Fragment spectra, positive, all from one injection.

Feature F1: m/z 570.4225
m/z 81.0702 (7) [C6H9+]; 83.0858 (12) [C6H11+]; 87.0443 (4) [C4H7O2+]; 89.0599 (58) [C4H9O2+]; 95.0857 (9) [C7H11+]; 97.1014 (13) [C7H13+]; 99.0442 (8) [C5H7O2+]; 101.0599 (5) [C5H9O2+]; 107.0859 (5) [C8H11+]; 109.1014 (5) [C8H13+]; 111.1171 (7) [C8H15+]; 117.0549 (100) [C5H9O3+]; 121.1014 (8) [C9H13+]; 129.0914 (4) [C7H13O2+]; 133.0862 (44) [C6H13O3+]; 149.1327 (9) [C11H17+]; 159.0658 (5) [C7H11O4+]; 161.0816 (12) [C7H13O4+]; 167.1434 (7) [C11H19O+]; 177.1126 (13) [C8H17O4+]; 177.1641 (9) [C13H21+]; 195.1747 (7) [C13H23O+]; 199.1696 (10) [C12H23O2+]; 211.1696 (21) [C13H23O2+]; 227.2012 (7) [C14H27O2+]; 239.2008 (15) [C15H27O2+]; 327.2021 (14) [C14H31O8+]; 355.1971 (8) [C15H31O9+].
-> Ion C28H60NO10+, likely [M+NH4]+ of C28H56O10; structure open. Retention 611 s.

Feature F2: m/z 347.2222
m/z 81.0702 (76) [C6H9+]; 91.0545 (39) [C7H7+]; 93.0701 (55) [C7H9+]; 95.0857 (64) [C7H11+]; 105.0702 (57) [C8H9+]; 107.0858 (55) [C8H11+]; 109.1015 (48) [C8H13+]; 119.0858 (44) [C9H11+]; 121.1014 (40) [C9H13+]; 131.0858 (52) [C10H11+]; 133.1014 (42) [C10H13+]; 135.0807 (38) [C9H11O+]; 143.0860 (44) [C11H11+]; 145.1015 (46) [C11H13+]; 147.1172 (39) [C11H15+]; 157.1016 (52) [C12H13+]; 171.0997 (39); 171.1173 (42) [C13H15+]; 199.1119 (62) [C14H15O+]; 217.1231 (42) [C14H17O2+]; 235.0712 (80); 269.1905 (50) [C19H25O+ (loss of C2H6O3)]; 287.2010 (47) [C19H27O2+ (loss of C2H4O2)]; 297.1848 (94) [C20H25O2+ (loss of CH6O2)]; 315.1961 (95) [C20H27O3+ (loss of CH4O)]; 329.2113 (50) [C21H29O3+ (loss of H2O)]; 329.3037 (43); 347.2208 (100) [C21H31O4+ precursor].
-> The ion is C21H31O4+. Retention 611 s.

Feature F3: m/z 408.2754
m/z 81.0701 (17) [C6H9+]; 91.0543 (13) [C7H7+]; 93.0700 (8) [C7H9+]; 95.0856 (15) [C7H11+]; 105.0700 (29) [C8H9+]; 107.0857 (11) [C8H11+]; 109.1013 (26) [C8H13+]; 119.0857 (16) [C9H11+]; 121.1013 (8) [C9H13+]; 131.0857 (11) [C10H11+]; 133.1013 (16) [C10H13+]; 143.0858 (10) [C11H11+]; 145.1014 (25) [C11H13+]; 147.1170 (9) [C11H15+]; 157.1014 (15) [C12H13+]; 171.1170 (9) [C13H15+]; 177.0912 (21) [C11H13O2+]; 191.1069 (12) [C12H15O2+]; 197.1327 (12) [C15H17+]; 199.1484 (8) [C15H19+]; 201.0912 (9) [C13H13O2+]; 219.1383 (8) [C14H19O2+]; 231.1384 (14) [C15H19O2+]; 243.1382 (69); 257.1538 (24); 259.1694 (14) [C17H23O2+]; 299.2006 (100) [C20H27O2+]; 359.2224 (27) [C22H31O4+ (loss of CH7NO)].
-> Ion C23H38NO5+, likely [M+NH4]+ of C23H34O5; structure open. Retention 612 s.

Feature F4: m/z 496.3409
m/z 81.0703 (3); 86.0967 (17) [C5H12N+]; 87.0444 (4); 93.0703 (2); 95.0857 (3); 104.1072 (79) [C5H14NO+]; 107.0857 (2); 109.1014 (2); 115.0755 (2); 125.0001 (7) [C2H6O4P+]; 133.1015 (2); 184.0738 (100) [C5H15NO4P+]; 313.2742 (2); 478.3304 (9) [C24H49NO6P+ (loss of H2O)]; 496.3430 (24) [C24H51NO7P+ precursor].
-> lysophosphatidylcholine; LPC 16:0; C24H50NO7P; [M+H]+. The spectrum gives chain length, not branching or attachment site. Retention 614 s.

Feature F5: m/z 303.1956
m/z 79.0545 (11) [C6H7+]; 81.0702 (18) [C6H9+]; 93.0701 (15) [C7H9+]; 95.0857 (18) [C7H11+]; 97.0650 (23) [C6H9O+]; 107.0857 (15) [C8H11+]; 109.0650 (10) [C7H9O+]; 119.0858 (13) [C9H11+]; 121.1014 (12) [C9H13+]; 123.0807 (11) [C8H11O+]; 125.0599 (10) [C7H9O2+]; 131.0858 (12) [C10H11+]; 133.1014 (13) [C10H13+]; 135.0807 (17) [C9H11O+]; 137.0600 (88) [C8H9O2+]; 145.1014 (13) [C11H13+]; 147.1171 (10) [C11H15+]; 157.1016 (12) [C12H13+]; 159.1171 (15) [C12H15+]; 161.1329 (21) [C12H17+]; 171.1172 (12) [C13H15+]; 173.1328 (16) [C13H17+]; 175.1121 (9) [C12H15O+]; 201.1276 (11) [C14H17O+]; 239.1800 (13) [C18H23+ (loss of CH2O2 + H2O)]; 267.1747 (14) [C19H23O+ (loss of 2 H2O)]; 285.1855 (22) [C19H25O2+ (loss of H2O)]; 303.1978 (100) [C19H27O3+ precursor].
-> The ion is C19H27O3+. Retention 615 s.

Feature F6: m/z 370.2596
m/z 81.0702 (4) [C6H9+]; 93.0701 (3); 95.0857 (5) [C7H11+]; 97.0650 (4); 107.0857 (4); 121.1014 (3); 123.0806 (3); 131.0857 (3); 135.0807 (5) [C9H11O+]; 135.1170 (3); 137.0600 (29) [C8H9O2+]; 145.1013 (4); 147.1171 (3); 157.1015 (3); 159.1171 (5) [C12H15+]; 161.1328 (8) [C12H17+]; 171.1171 (3); 173.1328 (5) [C13H17+]; 175.1121 (4); 201.1276 (3); 205.1228 (4); 239.1799 (6) [C18H23+]; 257.1902 (4) [C18H25O+]; 267.1748 (8) [C19H23O+]; 285.1851 (14) [C19H25O2+ (loss of CH11NO3)]; 303.1956 (100) [C19H27O3+ (loss of CH9NO2)]; 335.2224 (3); 352.3008 (4).
-> Ion C20H36NO5+, likely [M+NH4]+ of C20H32O5; structure open. Retention 615 s.

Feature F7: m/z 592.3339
m/z 83.0494 (4) [C5H7O+]; 97.0650 (3); 111.0443 (29) [C6H7O2+]; 115.0756 (9) [C6H11O2+]; 129.0548 (12) [C6H9O3+]; 143.0706 (15) [C7H11O3+]; 161.0813 (10) [C7H13O4+]; 183.1023 (3); 201.1124 (38) [C10H17O4+]; 215.1283 (100) [C11H19O4+]; 229.1438 (16) [C12H21O4+]; 255.1591 (3); 415.2335 (34) [C21H35O8+].
-> Ion C28H50NO12+, likely [M+NH4]+ of C28H46O12; structure open. Retention 616 s.

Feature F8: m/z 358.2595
m/z 81.0702 (10) [C6H9+]; 93.0700 (5) [C7H9+]; 95.0857 (10) [C7H11+]; 105.0702 (6) [C8H9+]; 107.0856 (6) [C8H11+]; 109.1014 (6) [C8H13+]; 111.0443 (9) [C6H7O2+]; 119.0859 (4) [C9H11+]; 121.1016 (4) [C9H13+]; 133.1013 (6) [C10H13+]; 135.1171 (7) [C10H15+]; 137.0600 (51) [C8H9O2+]; 147.1171 (7) [C11H15+]; 149.0968 (5) [C10H13O+]; 149.1328 (5) [C11H17+]; 161.0966 (5) [C11H13O+]; 163.1121 (5) [C11H15O+]; 175.1124 (4) [C12H15O+]; 217.1959 (6) [C16H25+]; 245.1905 (10) [C17H25O+]; 263.2010 (14) [C17H27O2+ (loss of C2H9NO3)]; 291.1957 (100) [C18H27O3+ (loss of CH9NO2)]; 309.2062 (59) [C18H29O4+ (loss of CH7NO)]; 322.2075 (9); 323.2234 (5); 326.1863 (4); 340.3008 (34); 358.2567 (29) [C19H36NO5+ precursor].
-> Ion C19H36NO5+, likely [M+NH4]+ of C19H32O5; structure open. Retention 616 s.

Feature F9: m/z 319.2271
m/z 81.0701 (27) [C6H9+]; 93.0700 (30) [C7H9+]; 95.0857 (47) [C7H11+]; 105.0702 (34) [C8H9+]; 107.0857 (38) [C8H11+]; 109.1013 (44) [C8H13+]; 119.0857 (39) [C9H11+]; 121.1013 (32) [C9H13+]; 131.0856 (24) [C10H11+]; 133.1014 (38) [C10H13+]; 143.0856 (22) [C11H11+]; 145.1014 (36) [C11H13+]; 147.1170 (30) [C11H15+]; 157.1013 (24) [C12H13+]; 159.1170 (31) [C12H15+]; 161.0966 (21) [C11H13O+]; 171.1169 (22) [C13H15+]; 173.1327 (23) [C13H17+]; 185.1326 (21) [C14H17+]; 199.1484 (25) [C15H19+]; 227.1436 (21); 245.1545 (20) [C16H21O2+ (loss of C4H10O)]; 255.2112 (21) [C19H27+ (loss of CH2O2 + H2O)]; 273.2214 (33) [C19H29O+ (loss of CH2O2)]; 287.1642 (39); 287.2028 (39); 301.2194 (44); 319.2267 (100) [C20H31O3+ precursor].
-> The ion is C20H31O3+. Retention 618 s.

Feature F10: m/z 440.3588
m/z 85.1015 (16) [C6H13+]; 87.0444 (2); 89.0600 (100) [C4H9O2+]; 107.0703 (2); 111.0443 (3); 133.0862 (64) [C6H13O3+]; 141.1639 (2); 177.1125 (22) [C8H17O4+]; 195.1232 (4) [C8H19O5+]; 201.1123 (5) [C10H17O4+]; 239.1493 (3); 263.1048 (6); 283.1754 (41) [C12H27O7+]; 423.3324 (11) [C22H47O7+ (loss of NH3)].
-> Ion C22H50NO7+, likely [M+NH4]+ of C22H46O7; structure open. Retention 619 s.
Ranked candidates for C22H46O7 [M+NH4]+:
CCCCCCCCCCOCCOCCOCCOCCOCCOCCO 0.45
CC(C)CCCCCCCOCCOCCOCCOCCOCCOCCO 0.06
none of these 0.49

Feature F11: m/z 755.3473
m/z 79.0547 (1); 81.0703 (1); 83.0494 (5) [C5H7O+]; 97.0651 (1); 97.1013 (3) [C7H13+]; 107.0858 (2) [C8H11+]; 111.0443 (21) [C6H7O2+]; 115.0757 (5) [C6H11O2+]; 125.0967 (4) [C8H13O+]; 129.0552 (7) [C6H9O3+]; 143.0712 (6) [C7H11O3+]; 161.0816 (3) [C7H13O4+]; 169.0472 (7) [C6H10NaO4+]; 169.0869 (3) [C9H13O3+]; 183.0635 (12) [C7H12NaO4+]; 187.0977 (3) [C9H15O4+]; 191.0690 (2) [C9H12NaO3+]; 201.1122 (21) [C10H17O4+]; 209.0794 (5) [C9H14NaO4+]; 223.0956 (6); 227.1291 (5) [C12H19O4+]; 355.1366 (9) [C15H24NaO8+]; 369.1530 (40) [C16H26NaO8+]; 395.1672 (7) [C18H28NaO8+]; 409.1847 (22) [C19H30NaO8+]; 555.2416 (25) [C25H40NaO12+]; 595.2736 (13) [C28H44NaO12+]; 755.3471 (100) [C35H56NaO16+ precursor].
-> Ion C35H56NaO16+, likely [M+Na]+ of C35H56O16; structure open. Retention 620 s.

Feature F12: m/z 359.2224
m/z 81.0701 (48) [C6H9+]; 91.0543 (29) [C7H7+]; 93.0700 (26) [C7H9+]; 95.0856 (39) [C7H11+]; 105.0700 (67) [C8H9+]; 107.0857 (31) [C8H11+]; 109.1014 (100) [C8H13+]; 119.0857 (39) [C9H11+]; 121.1013 (21) [C9H13+]; 131.0857 (33) [C10H11+]; 133.1013 (34) [C10H13+]; 143.0858 (33) [C11H11+]; 145.1014 (58) [C11H13+]; 147.1170 (21) [C11H15+]; 157.1015 (44) [C12H13+]; 159.1171 (24) [C12H15+]; 171.1171 (26) [C13H15+]; 177.0913 (25) [C11H13O2+]; 185.1327 (24) [C14H17+]; 187.0757 (17) [C12H11O2+]; 197.1327 (38) [C15H17+]; 199.1484 (17) [C15H19+]; 211.1484 (18) [C16H19+]; 231.1383 (22) [C15H19O2+]; 243.1382 (58) [C16H19O2+]; 253.1953 (18) [C19H25+]; 257.1538 (23) [C17H21O2+]; 299.2005 (48) [C20H27O2+ (loss of C2H4O2)].
-> The ion is C22H31O4+. Retention 626 s.

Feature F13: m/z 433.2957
m/z 81.0702 (47) [C6H9+]; 93.0701 (32) [C7H9+]; 95.0857 (78) [C7H11+]; 105.0701 (28) [C8H9+]; 107.0857 (60) [C8H11+]; 109.1014 (54) [C8H13+]; 119.0857 (39) [C9H11+]; 121.1013 (71) [C9H13+]; 123.1170 (45) [C9H15+]; 131.0857 (36) [C10H11+]; 133.1014 (44) [C10H13+]; 135.1170 (27) [C10H15+]; 143.0858 (24) [C11H11+]; 145.1014 (26) [C11H13+]; 147.1171 (28) [C11H15+]; 149.0964 (24) [C10H13O+]; 151.0756 (31) [C9H11O2+]; 159.1171 (42) [C12H15+]; 161.0963 (28) [C11H13O+]; 173.1328 (22) [C13H17+]; 175.1485 (22); 177.0914 (37) [C11H13O2+]; 189.0912 (27) [C12H13O2+]; 219.1749 (100); 337.2529 (43); 365.2486 (57); 383.2590 (52); 415.2852 (37) [C26H39O4+ (loss of H2O)].
-> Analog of terpestacin (CC1=CCC2(C)C(=O)C(=O)C(=C(C)CO)C2CCC(C)C(O)CCC(C)=CCC1); mass difference +30.0106, +CH2O. 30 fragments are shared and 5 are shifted. So [M+H]+ of C26H40O5. Treat the relationship as a lead only. Retention 627 s.

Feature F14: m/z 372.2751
m/z 81.0701 (5) [C6H9+]; 95.0856 (5) [C7H11+]; 109.1013 (3); 111.0441 (7) [C6H7O2+]; 121.1013 (2); 125.0598 (3); 137.0598 (53) [C8H9O2+]; 147.1169 (3); 149.0963 (2); 149.1326 (3); 161.0963 (4); 161.1326 (4); 163.1120 (2); 163.1482 (2); 175.1120 (3); 175.1482 (3); 179.1068 (3); 189.1275 (2); 193.1226 (3); 231.2109 (5) [C17H27+]; 241.1952 (4); 259.2058 (9) [C18H27O+]; 277.2161 (9) [C18H29O2+ (loss of C2H9NO3)]; 305.2110 (100) [C19H29O3+ (loss of CH9NO2)]; 323.2219 (14) [C19H31O4+ (loss of CH7NO)]; 337.2375 (3).
-> The ion is C20H38NO5+. Retention 628 s.

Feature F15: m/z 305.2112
m/z 81.0702 (13) [C6H9+]; 93.0700 (4); 95.0857 (9) [C7H11+]; 107.0857 (4) [C8H11+]; 109.0650 (6) [C7H9O+]; 109.1014 (5) [C8H13+]; 111.0443 (12) [C6H7O2+]; 119.0857 (3); 121.1014 (4) [C9H13+]; 125.0599 (5) [C7H9O2+]; 133.1014 (3); 137.0600 (100) [C8H9O2+]; 147.1171 (5) [C11H15+]; 149.0965 (3); 149.1328 (4); 151.0756 (3); 161.0964 (6) [C11H13O+]; 161.1328 (5) [C12H17+]; 163.1120 (4); 175.1121 (6) [C12H15O+]; 175.1483 (3); 179.1070 (3); 189.1277 (3); 231.2110 (4) [C17H27+ (loss of C2H2O3)]; 241.1954 (3); 259.2060 (7) [C18H27O+ (loss of CH2O2)]; 277.2164 (4); 305.2104 (8) [C19H29O3+ precursor].
-> The ion is C19H29O3+. Retention 628 s.

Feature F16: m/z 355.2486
m/z 81.0702 (11) [C6H9+]; 93.0700 (4) [C7H9+]; 95.0857 (11) [C7H11+]; 107.0857 (5) [C8H11+]; 109.0651 (5) [C7H9O+]; 109.1014 (8) [C8H13+]; 111.0442 (12) [C6H7O2+]; 119.0856 (4) [C9H11+]; 121.1015 (6) [C9H13+]; 125.0599 (6) [C7H9O2+]; 133.1013 (5) [C10H13+]; 135.1169 (5) [C10H15+]; 137.0600 (89) [C8H9O2+]; 145.1014 (4) [C11H13+]; 147.1170 (7) [C11H15+]; 149.1330 (5) [C11H17+]; 161.0965 (6) [C11H13O+]; 161.1327 (6) [C12H17+]; 175.1121 (6) [C12H15O+]; 175.1485 (5) [C13H19+]; 179.1069 (4) [C11H15O2+]; 193.1227 (4) [C12H17O2+]; 231.2111 (7) [C17H27+]; 241.1955 (6) [C18H25+]; 259.2059 (13) [C18H27O+ (loss of C2H8O4)]; 277.2165 (16) [C18H29O2+ (loss of C2H6O3)]; 305.2112 (100) [C19H29O3+ (loss of CH6O2)]; 323.2225 (30) [C19H31O4+ (loss of CH4O)].
-> The ion is C20H35O5+. Retention 629 s.

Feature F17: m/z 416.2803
m/z 81.0701 (8) [C6H9+]; 83.0858 (6) [C6H11+]; 93.0700 (7) [C7H9+]; 95.0856 (7) [C7H11+]; 99.0805 (6) [C6H11O+]; 100.1122 (26) [C6H14N+]; 107.0856 (4) [C8H11+]; 109.1013 (5) [C8H13+]; 111.0805 (4); 121.1013 (9) [C9H13+]; 130.0500 (5) [C5H8NO3+]; 134.0602 (100) [C8H8NO+]; 135.1170 (4); 136.0759 (7) [C8H10NO+]; 139.1119 (7) [C9H15O+]; 146.1176 (10) [C7H16NO2+]; 162.0554 (5) [C9H8NO2+]; 177.1278 (5) [C12H17O+]; 180.0657 (6) [C9H10NO3+]; 217.1435 (9) [C11H21O4+]; 219.1384 (4) [C14H19O2+]; 223.1696 (10) [C14H23O2+]; 269.1755 (5) [C15H25O4+]; 317.2115 (5) [C20H29O3+ (loss of C5H9NO)]; 349.2386 (5) [C21H33O4+ (loss of C4H5N)]; 367.2487 (6); 398.2722 (5); 398.3796 (4).
-> Ion C25H38NO4+, likely [M+H]+ of C25H37NO4; structure open. Retention 631 s.
Ranked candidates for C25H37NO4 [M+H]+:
CCCCCCC=CCCCCCCCC(=O)NC(=Cc1ccc(O)cc1)C(=O)O (in silico) 0.19
none of these 0.81

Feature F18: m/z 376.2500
m/z 81.0702 (32) [C6H9+]; 91.0543 (24) [C7H7+]; 93.0700 (17) [C7H9+]; 95.0857 (33) [C7H11+]; 105.0701 (52) [C8H9+]; 107.0857 (22) [C8H11+]; 109.1014 (49) [C8H13+]; 119.0857 (28) [C9H11+]; 121.1014 (17) [C9H13+]; 131.0858 (22) [C10H11+]; 133.1014 (28) [C10H13+]; 143.0858 (17) [C11H11+]; 145.1014 (44) [C11H13+]; 147.1171 (14) [C11H15+]; 148.1123 (25); 149.0964 (19) [C10H13O+]; 157.1015 (26) [C12H13+]; 166.1230 (19) [C10H16NO+]; 171.1170 (14) [C13H15+]; 177.0913 (33) [C11H13O2+]; 191.1071 (15) [C12H15O2+]; 197.1327 (21) [C15H17+]; 199.1485 (14) [C15H19+]; 201.0913 (14) [C13H13O2+]; 231.1384 (19) [C15H19O2+]; 243.1382 (83) [C16H19O2+]; 257.1540 (34) [C17H21O2+]; 299.2006 (100) [C20H27O2+ (loss of C2H7NO2)].
-> The ion is C22H34NO4+. Retention 631 s.

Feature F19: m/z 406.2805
m/z 81.0702 (4) [C6H9+]; 85.0648 (2); 93.0699 (2); 95.0857 (6) [C7H11+]; 105.0699 (2); 107.0856 (3); 109.1016 (3); 111.0079 (2); 117.0551 (3); 119.0857 (3); 121.1014 (2); 129.0185 (97) [C5H5O4+]; 133.1019 (3); 139.0025 (3); 157.0137 (8) [C6H5O5+]; 185.0813 (100) [C9H13O4+]; 259.1544 (30) [C13H23O5+]; 284.1644 (3).
-> Ion C20H40NO7+, likely [M+NH4]+ of C20H36O7; structure open. Retention 632 s.
Ranked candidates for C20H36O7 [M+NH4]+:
CCCCCCOC(=O)C(O)(CC(=O)OCCCC)CC(=O)OCCCC 0.28
CCCCCCOC(=O)CC(O)(CC(=O)OCCCC)C(=O)OCCCC (in silico) 0.15
tributyl 2-ethoxypropane-1,2,3-tricarboxylate, CCCCOC(=O)CC(CC(=O)OCCCC)(OCC)C(=O)OCCCC 0.04
none of these 0.53

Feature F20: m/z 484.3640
m/z 81.0702 (11) [C6H9+]; 95.0857 (10) [C7H11+]; 96.0809 (5) [C6H10N+]; 109.1014 (15) [C8H13+]; 111.0807 (14) [C7H11O+]; 114.0916 (7) [C6H12NO+]; 123.1170 (5) [C9H15+]; 124.0759 (5) [C7H10NO+]; 125.0599 (34) [C7H9O2+]; 127.1120 (10) [C8H15O+]; 128.1436 (44) [C8H18N+]; 135.1170 (7) [C10H15+]; 142.0865 (100) [C7H12NO2+]; 143.0705 (21) [C7H11O3+]; 153.1277 (6) [C10H17O+]; 154.1230 (33) [C9H16NO+]; 160.0971 (5) [C7H14NO3+]; 169.1226 (16) [C10H17O2+]; 174.1128 (38) [C8H16NO3+]; 175.0969 (11) [C8H15O4+]; 186.1492 (81) [C10H20NO2+]; 252.1962 (5) [C15H26NO2+]; 279.2320 (43) [C18H31O2+]; 284.2222 (9) [C16H30NO3+]; 310.2014 (12) [C17H28NO4+]; 311.2581 (17) [C19H35O3+]; 342.2282 (15) [C18H32NO5+]; 484.3589 (13) [C27H50NO6+ precursor].
-> The ion is C27H50NO6+. Retention 636 s.

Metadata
Source given for the study: environmental samples
Acquired on: Q Exactive
Extract: solid-phase extraction (PPL)
Setting: coral reef, Moorea
Material: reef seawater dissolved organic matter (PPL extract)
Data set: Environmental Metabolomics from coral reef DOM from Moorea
